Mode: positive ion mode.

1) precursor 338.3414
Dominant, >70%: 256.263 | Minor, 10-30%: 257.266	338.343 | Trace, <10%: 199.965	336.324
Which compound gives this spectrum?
Ion C22H44NO+, likely [M+H]+ of C22H43NO; structure open. RT 9.1 min.
Structure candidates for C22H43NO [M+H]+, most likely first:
N-cyclohexylhexadecanamide, CCCCCCCCCCCCCCCC(=O)NC1CCCCC1: 59%
other: 41%
Assigned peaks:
m/z 338.343 C22H44NO+ (precursor)
m/z 256.263 C16H34NO+ (loss of C6H10)

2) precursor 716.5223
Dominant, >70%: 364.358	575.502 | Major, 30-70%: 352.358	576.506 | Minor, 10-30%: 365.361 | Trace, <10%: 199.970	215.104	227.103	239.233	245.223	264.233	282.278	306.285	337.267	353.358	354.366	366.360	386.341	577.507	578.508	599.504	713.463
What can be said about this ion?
PE 34:2, C39H74NO8P, [M+H]+; phosphatidylethanolamine by its class-specific fragments. Sum composition; the individual chains are not resolved. RT 9.3 min.
Assigned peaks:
m/z 575.502 C37H67O4+
m/z 364.358 C24H46NO+
m/z 352.358 C23H46NO+
m/z 282.278 C18H36NO+
m/z 264.233 C17H30NO+

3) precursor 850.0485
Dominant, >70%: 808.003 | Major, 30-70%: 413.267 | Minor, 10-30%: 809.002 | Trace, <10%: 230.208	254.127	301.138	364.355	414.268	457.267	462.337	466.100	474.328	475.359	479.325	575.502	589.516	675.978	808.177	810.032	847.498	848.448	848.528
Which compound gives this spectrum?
Unknown. RT 9.3 min.

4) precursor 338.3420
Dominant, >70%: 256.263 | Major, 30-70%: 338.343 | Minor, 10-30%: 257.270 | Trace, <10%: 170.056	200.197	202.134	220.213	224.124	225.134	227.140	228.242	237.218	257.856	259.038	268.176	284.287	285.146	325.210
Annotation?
Ion C22H44NO+, likely [M+H]+ of C22H43NO; structure open. RT 9.6 min.
Structure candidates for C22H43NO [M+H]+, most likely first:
N-cyclohexylhexadecanamide, CCCCCCCCCCCCCCCC(=O)NC1CCCCC1: 34%
other: 66%
Assigned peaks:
m/z 338.343 C22H44NO+ (precursor)
m/z 256.263 C16H34NO+ (loss of C6H10)

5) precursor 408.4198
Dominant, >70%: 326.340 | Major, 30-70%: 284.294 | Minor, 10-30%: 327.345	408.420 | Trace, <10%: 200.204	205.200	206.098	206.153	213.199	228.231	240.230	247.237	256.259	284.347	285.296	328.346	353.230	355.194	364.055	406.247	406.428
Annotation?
Ion C27H54NO+, likely [M+H]+ of C27H53NO; structure open. RT 10.5 min.
Assigned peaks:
m/z 408.420 C27H54NO+ (precursor)
m/z 326.340 C21H44NO+ (loss of C6H10)
m/z 284.294 C18H38NO+

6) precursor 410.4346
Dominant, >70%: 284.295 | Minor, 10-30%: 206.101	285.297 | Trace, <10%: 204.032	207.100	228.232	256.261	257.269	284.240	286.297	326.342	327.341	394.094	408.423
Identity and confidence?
Ion C27H56NO+, likely [M+H]+ of C27H55NO; structure open. RT 10.5 min.
Structure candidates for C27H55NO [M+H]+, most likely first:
N-nonyloctadecanamide, CCCCCCCCCCCCCCCCCC(=O)NCCCCCCCCC: 14%
N-(7-methyloctyl)octadecanamide, CCCCCCCCCCCCCCCCCC(=O)NCCCCCCC(C)C: 4%
other: 82%
Assigned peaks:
m/z 326.342 C21H44NO+ (loss of C6H12)
m/z 284.295 C18H38NO+

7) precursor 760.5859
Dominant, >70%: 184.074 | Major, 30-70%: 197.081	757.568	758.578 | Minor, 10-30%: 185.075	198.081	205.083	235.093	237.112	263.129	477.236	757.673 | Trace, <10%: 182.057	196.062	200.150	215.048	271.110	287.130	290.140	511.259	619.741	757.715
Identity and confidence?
PC 34:1, C42H82NO8P, [M+H]+; phosphatidylcholine by its class-specific fragments. RT 11.0 min.
Assigned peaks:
m/z 290.140 C16H20NO4+
m/z 263.129 C18H17NO+•
m/z 237.112 C13H17O4+
m/z 197.081 C10H13O4+
m/z 184.074 C5H15NO4P+
m/z 182.057 C5H13NO4P+

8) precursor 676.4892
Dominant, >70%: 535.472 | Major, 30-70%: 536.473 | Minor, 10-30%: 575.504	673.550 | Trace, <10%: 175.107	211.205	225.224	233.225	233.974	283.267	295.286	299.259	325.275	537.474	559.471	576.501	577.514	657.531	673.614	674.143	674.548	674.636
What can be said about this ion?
Lipid: PE 31:1 (C36H70NO8P, [M+H]+). RT 12.1 min.
Assigned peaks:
m/z 576.501 C36H66NO4+ (loss of H5O4P)
m/z 535.472 C34H63O4+
m/z 299.259 C18H35O3+
m/z 211.205 C14H27O+

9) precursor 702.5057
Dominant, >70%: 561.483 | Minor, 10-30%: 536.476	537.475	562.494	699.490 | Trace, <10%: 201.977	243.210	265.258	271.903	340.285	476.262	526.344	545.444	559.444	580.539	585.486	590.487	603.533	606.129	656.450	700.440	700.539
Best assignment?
Lipid: PE 33:2 (C38H72NO8P, [M+H]+). RT 12.1 min.
Assigned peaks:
m/z 590.487 C33H69NO5P+
m/z 562.494 C32H69NO4P+
m/z 340.285 C20H38NO3+
m/z 243.210 C18H27+

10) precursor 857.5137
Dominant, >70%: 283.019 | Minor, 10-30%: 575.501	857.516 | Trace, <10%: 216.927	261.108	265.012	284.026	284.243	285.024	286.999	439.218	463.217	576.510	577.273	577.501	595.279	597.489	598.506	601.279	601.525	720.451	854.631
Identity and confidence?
Ion C43H79NaO13P+, likely [M+Na]+ of C43H79O13P; structure open. RT 12.1 min.
Assigned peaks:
m/z 857.516 C43H79NaO13P+ (precursor)
m/z 597.489 C39H65O4+
m/z 283.019 C6H13NaO9P+

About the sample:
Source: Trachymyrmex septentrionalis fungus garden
MS platform: maXis
Extract: dichloromethane/methanol
Material: fungus garden
Method: C18 reversed phase, ESI, maXis Q-TOF
Dataset: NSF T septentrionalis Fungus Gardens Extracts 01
